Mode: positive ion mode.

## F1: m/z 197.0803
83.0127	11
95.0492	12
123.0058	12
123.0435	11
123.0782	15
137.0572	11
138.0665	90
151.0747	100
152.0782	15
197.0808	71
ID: Ion C10H13O4+, likely [M+H]+ of C10H12O4; structure open. Retention 150 s.
Assigned peaks: m/z 197.0808 C10H13O4+ precursor; m/z 151.0747 C9H11O2+ loss of CH2O2; m/z 138.0665 C8H10O2+•; m/z 95.0492 C6H7O+; m/z 83.0127 C4H3O2+
Structure candidates for C10H12O4 [M+H]+, most likely first: 3-(5,6-dimethyl-4-oxopyran-2-yl)propanoic acid, Cc1oc(CCC(=O)O)cc(=O)c1C: 0.28; Cc1cc(=O)c(C)c(CCC(=O)O)o1 (in silico): 0.03; other: 0.69

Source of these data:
Sample origin: Paraphoma fimeti
MS platform: impact HD
Preparation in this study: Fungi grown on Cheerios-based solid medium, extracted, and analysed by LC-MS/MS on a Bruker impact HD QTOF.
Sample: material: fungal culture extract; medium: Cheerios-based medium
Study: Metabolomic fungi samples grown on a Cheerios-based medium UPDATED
